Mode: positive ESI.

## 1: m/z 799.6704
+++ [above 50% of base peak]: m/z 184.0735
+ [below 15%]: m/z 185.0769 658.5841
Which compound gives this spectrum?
SM 41:2;O2, C46H91N2O6P, [M+H]+; sphingomyelin by its class-specific fragments.
Assigned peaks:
184.0735: C5H15NO4P+

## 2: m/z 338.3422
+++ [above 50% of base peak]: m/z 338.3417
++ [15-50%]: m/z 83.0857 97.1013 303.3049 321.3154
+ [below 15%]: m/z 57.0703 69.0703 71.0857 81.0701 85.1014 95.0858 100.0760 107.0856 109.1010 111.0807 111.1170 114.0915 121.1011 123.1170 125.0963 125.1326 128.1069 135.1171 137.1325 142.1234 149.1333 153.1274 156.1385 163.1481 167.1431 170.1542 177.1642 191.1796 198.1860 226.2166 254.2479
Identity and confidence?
Lipid FA 22:1 amide (C22H43NO, [M+H]+), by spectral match.
Assigned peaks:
57.0703: C4H9+
69.0703: C5H9+
71.0857: C5H11+
81.0701: C6H9+
83.0857: C6H11+
85.1014: C6H13+
95.0858: C7H11+
97.1013: C7H13+
100.0760: C5H10NO+
107.0856: C8H11+
109.1010: C8H13+
111.0807: C7H11O+
111.1170: C8H15+
114.0915: C6H12NO+
121.1011: C9H13+
123.1170: C9H15+
125.0963: C8H13O+
125.1326: C9H17+
128.1069: C7H14NO+
135.1171: C10H15+
137.1325: C10H17+
142.1234: C8H16NO+ (C14H28 lost)
149.1333: C11H17+ (C11H27NO lost)
156.1385: C9H18NO+ (C13H26 lost)
163.1481: C12H19+ (C10H25NO lost)
167.1431: C11H19O+ (C11H25N lost)
170.1542: C10H20NO+ (C12H24 lost)
177.1642: C13H21+ (C9H23NO lost)
198.1860: C12H24NO+ (C10H20 lost)
226.2166: C14H28NO+ (C8H16 lost)
254.2479: C16H32NO+ (C6H12 lost)
303.3049: C22H39+ (H2O + NH3 lost)
321.3154: C22H41O+ (NH3 lost)
338.3417: C22H44NO+ (precursor)

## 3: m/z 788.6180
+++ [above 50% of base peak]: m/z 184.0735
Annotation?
Likely formula C44H86NO8P ([M+H]+, ion C44H87NO8P+). Likely class: Glycerophospholipids. Estimated probability 0.95.
Assigned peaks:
184.0735: C5H15NO4P+

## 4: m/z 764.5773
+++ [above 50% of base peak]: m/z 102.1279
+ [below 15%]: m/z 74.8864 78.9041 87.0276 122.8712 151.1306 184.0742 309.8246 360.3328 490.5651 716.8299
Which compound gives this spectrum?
No annotation.

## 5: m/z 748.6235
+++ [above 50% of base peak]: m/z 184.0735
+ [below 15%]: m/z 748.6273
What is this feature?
[M+H]+ of PC O-34:0, C42H86NO7P. Estimated probability 1.00.
Assigned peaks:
184.0735: C5H15NO4P+
748.6273: C42H87NO7P+ (precursor)

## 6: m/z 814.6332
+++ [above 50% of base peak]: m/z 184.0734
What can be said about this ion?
Likely formula C46H88NO8P ([M+H]+, ion C46H89NO8P+). Likely class: Glycerophospholipids. Estimated probability 1.00.
Assigned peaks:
184.0734: C5H15NO4P+

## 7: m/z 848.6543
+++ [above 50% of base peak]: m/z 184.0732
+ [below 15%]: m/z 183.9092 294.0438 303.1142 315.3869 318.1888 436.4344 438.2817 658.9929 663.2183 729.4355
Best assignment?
ether phosphatidylcholine; PC O-42:6; C50H90NO7P; [M+H]+. Sum composition; the individual chains are not resolved.
Assigned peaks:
184.0732: C5H15NO4P+
303.1142: C17H20O3P+

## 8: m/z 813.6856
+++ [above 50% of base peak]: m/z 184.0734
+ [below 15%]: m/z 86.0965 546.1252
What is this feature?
Lipid: SM 42:2;O2 (C47H93N2O6P, [M+H]+).
Assigned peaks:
184.0734: C5H15NO4P+

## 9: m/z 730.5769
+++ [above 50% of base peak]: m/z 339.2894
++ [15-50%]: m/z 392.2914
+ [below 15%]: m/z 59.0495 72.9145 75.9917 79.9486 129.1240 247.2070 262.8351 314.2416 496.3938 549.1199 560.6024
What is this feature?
Ion formula C41H81NO7P+; adduct and structure open. Likely class: Glycerophospholipids. Estimated probability 0.99.
Assigned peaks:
59.0495: C3H7O+
339.2894: C21H39O3+
392.2914: C20H43NO4P+
496.3938: C29H55NO3P+

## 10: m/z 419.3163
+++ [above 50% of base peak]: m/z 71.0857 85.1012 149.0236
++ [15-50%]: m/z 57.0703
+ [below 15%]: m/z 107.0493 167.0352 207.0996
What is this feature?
Level 4: C26H42O4 | [M+H]+.
Assigned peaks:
57.0703: C4H9+
71.0857: C5H11+
85.1012: C6H13+
107.0493: C7H7O+
149.0236: C8H5O3+

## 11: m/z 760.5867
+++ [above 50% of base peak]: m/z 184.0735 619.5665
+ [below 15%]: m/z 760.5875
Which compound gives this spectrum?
Ion formula C42H83NO8P+; adduct and structure open. Estimated probability 0.99.
Assigned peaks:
184.0735: C5H15NO4P+
619.5665: C40H75O4+ (C2H8NO4P lost)
760.5875: C42H83NO8P+ (precursor)

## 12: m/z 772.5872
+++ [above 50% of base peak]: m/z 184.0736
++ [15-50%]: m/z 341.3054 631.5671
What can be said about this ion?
Ion formula C43H83NO8P+; adduct and structure open. Likely class: Glycerophospholipids. Estimated probability 1.00.
Assigned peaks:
184.0736: C5H15NO4P+
341.3054: C21H41O3+
631.5671: C41H75O4+ (C2H8NO4P lost)

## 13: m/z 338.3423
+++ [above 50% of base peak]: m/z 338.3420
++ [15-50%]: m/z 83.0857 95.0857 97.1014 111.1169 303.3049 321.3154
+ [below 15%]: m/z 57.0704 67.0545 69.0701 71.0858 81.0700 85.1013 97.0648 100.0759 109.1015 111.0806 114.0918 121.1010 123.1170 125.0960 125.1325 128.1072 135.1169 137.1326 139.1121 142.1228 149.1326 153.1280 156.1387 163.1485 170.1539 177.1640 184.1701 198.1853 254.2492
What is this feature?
C22H43NO, seen as [M+H]+: FA 22:1 amide.
Assigned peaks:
57.0704: C4H9+
67.0545: C5H7+
69.0701: C5H9+
71.0858: C5H11+
81.0700: C6H9+
83.0857: C6H11+
85.1013: C6H13+
95.0857: C7H11+
97.0648: C6H9O+
97.1014: C7H13+
100.0759: C5H10NO+
109.1015: C8H13+
111.0806: C7H11O+
111.1169: C8H15+
114.0918: C6H12NO+
121.1010: C9H13+
123.1170: C9H15+
125.0960: C8H13O+
125.1325: C9H17+
128.1072: C7H14NO+
135.1169: C10H15+
137.1326: C10H17+
139.1121: C9H15O+ (C13H29N lost)
142.1228: C8H16NO+ (C14H28 lost)
149.1326: C11H17+ (C11H27NO lost)
153.1280: C10H17O+ (C12H27N lost)
156.1387: C9H18NO+ (C13H26 lost)
163.1485: C12H19+ (C10H25NO lost)
170.1539: C10H20NO+ (C12H24 lost)
177.1640: C13H21+ (C9H23NO lost)
184.1701: C11H22NO+ (C11H22 lost)
198.1853: C12H24NO+ (C10H20 lost)
303.3049: C22H39+ (H2O + NH3 lost)
321.3154: C22H41O+ (NH3 lost)
338.3420: C22H44NO+ (precursor)

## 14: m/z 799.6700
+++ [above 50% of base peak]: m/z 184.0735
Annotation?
SM 41:2;O2, C46H91N2O6P, [M+H]+; sphingomyelin by its class-specific fragments.
Assigned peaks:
184.0735: C5H15NO4P+

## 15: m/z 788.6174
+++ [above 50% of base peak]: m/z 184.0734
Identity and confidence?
PC 36:1, C44H86NO8P, [M+H]+; phosphatidylcholine by its class-specific fragments. Only the total of carbons and double bonds is known.
Assigned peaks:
184.0734: C5H15NO4P+

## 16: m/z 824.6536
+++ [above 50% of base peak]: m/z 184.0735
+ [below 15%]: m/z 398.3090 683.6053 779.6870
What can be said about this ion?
Level 3: PC O-40:4 | C48H90NO7P | [M+H]+.
Assigned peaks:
184.0735: C5H15NO4P+

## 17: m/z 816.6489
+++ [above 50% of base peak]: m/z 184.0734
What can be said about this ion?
Likely formula C46H90NO8P ([M+H]+, ion C46H91NO8P+). Likely class: Glycerophospholipids. Estimated probability 0.96.
Assigned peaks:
184.0734: C5H15NO4P+

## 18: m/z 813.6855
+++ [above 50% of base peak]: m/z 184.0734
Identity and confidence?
Likely formula C47H93N2O6P ([M+H]+, ion C47H94N2O6P+). Likely class: Sphingolipids. Estimated probability 1.00.
Assigned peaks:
184.0734: C5H15NO4P+

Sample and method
Sample origin: Homo sapiens
Acquired on: Thermo Q Exactive Orbitrap
Study design: Lipidomics of prostate cancer 22Rv1 cells comparing control with two CRISPR knockouts of THEM6, a gene linked to treatment resistance and lipid homeostasis. Each cell line was extracted in three biological replicates with three technical injections each.
Sample metadata: genotype: THEM6 knockout 1 (CRISPR); strain: 22Rv1; extract: butanol-methanol 1:1; material: prostate cancer cells; chromatography: Reversed phase; Acquity CSH C18 (100 x 2.1mm, 1.7um)
Study: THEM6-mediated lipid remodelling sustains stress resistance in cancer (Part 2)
